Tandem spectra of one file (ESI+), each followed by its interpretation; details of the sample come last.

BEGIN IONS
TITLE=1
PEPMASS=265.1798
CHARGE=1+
66.9393 6
81.0703 9 C6H9+
85.9606 6
86.9693 5
128.9534 14
145.1028 6
149.0964 7 C10H13O+
189.1629 5
205.1586 48 C14H21O+
265.1793 100 precursor
END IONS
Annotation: Composition C16H25O3+; not identified further. Retention time: 6.1 min.

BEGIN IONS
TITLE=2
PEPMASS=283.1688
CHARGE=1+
140.0915 5
193.1010 5 C15H13+
195.1166 28 C15H15+
222.1039 20 C16H14O+•
223.1121 93 C16H15O+
237.1629 5
241.1231 5 C16H17O2+
265.1584 100 C19H21O+
266.1623 5
283.1698 67 precursor
END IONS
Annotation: Composition C19H23O2+; not identified further. Retention time: 6.3 min.

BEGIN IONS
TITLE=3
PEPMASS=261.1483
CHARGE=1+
99.0441 39 C5H7O2+
101.0598 21 C5H9O2+
133.1012 27 C10H13+
147.0805 22 C10H11O+
199.1119 32 C14H15O+
201.1275 20 C14H17O+
215.1433 53 C15H19O+
225.1277 19 C16H17O+
243.1381 100 C16H19O2+
261.1486 73 precursor
END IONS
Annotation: Likely formula C16H20O3 ([M+H]+, ion C16H21O3+). Retention time: 5.9 min.
Candidates, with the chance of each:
  CC(O)C=CC1C=CC(=O)C1=CCCCCCC(=O)O as [M+H-H2O]+: 0.05
  CC=CCC1C=CC(=O)C1=CCC1CCCC(=O)O1 as [M+H]+: 0.05
  other: 0.90

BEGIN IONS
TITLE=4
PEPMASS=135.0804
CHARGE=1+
65.0390 1 C5H5+
67.0546 1 C5H7+
79.0545 13 C6H7+
91.0543 10 C7H7+
93.0700 2 C7H9+
105.0699 8 C8H9+
107.0855 15 C8H11+
109.0648 2 C7H9O+
115.0541 1
135.0804 100 precursor
END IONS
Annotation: Composition C9H11O+; not identified further. Retention time: 5.5 min.

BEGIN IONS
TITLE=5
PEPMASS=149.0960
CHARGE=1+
79.0545 4 C6H7+
81.0703 3 C6H9+
91.0546 3 C7H7+
93.0699 19 C7H9+
105.0336 3 C7H5O+
105.0700 5 C8H9+
107.0861 4 C8H11+
121.1013 20 C9H13+
142.0983 2
149.0963 100 precursor
END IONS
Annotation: Composition C10H13O+; not identified further. Retention time: 6.2 min.

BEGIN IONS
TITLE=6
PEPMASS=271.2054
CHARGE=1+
71.0494 53 C4H7O+
143.0857 39 C11H11+
157.1009 18 C12H13+
159.1172 20 C12H15+
173.1324 25 C13H17+
197.1328 24 C15H17+
199.1482 100 C15H19+
211.1491 12 C16H19+
253.1955 21 C19H25+
271.2060 92 precursor
END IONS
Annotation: Composition C19H27O+; not identified further. Retention time: 5.4 min.

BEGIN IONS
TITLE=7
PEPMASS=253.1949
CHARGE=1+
95.0855 7 C7H11+
117.0699 3 C9H9+
141.0704 4 C11H9+
155.0855 10 C12H11+
159.1170 7 C12H15+
169.1016 8 C13H13+
183.1174 7 C14H15+
197.1326 25 C15H17+
211.1490 15 C16H19+
253.1953 100 precursor
END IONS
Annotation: Composition C19H25+; not identified further. May be an in-source fragment. Retention time: 6.3 min.

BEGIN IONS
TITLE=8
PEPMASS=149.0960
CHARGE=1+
77.0721 3
85.0031 3
93.0701 20 C7H9+
98.9301 3
107.0857 8 C8H11+
121.0287 5
121.1012 20 C9H13+
133.0650 7 C9H9O+
149.0961 100 precursor
END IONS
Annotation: Composition C10H13O+; not identified further. Retention time: 5.6 min.

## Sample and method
Sample origin: Rattus norvegicus
Acquired on: Q Exactive
Preparation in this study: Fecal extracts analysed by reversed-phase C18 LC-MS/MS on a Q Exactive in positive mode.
Sample metadata: material: feces; treatment: prebiotic diet; setting: chronic disruption of rhythms
Data set: ONR Primary - Rat - fecal
Keywords: ONR, Stool, metabolomics, sleep, GNPS
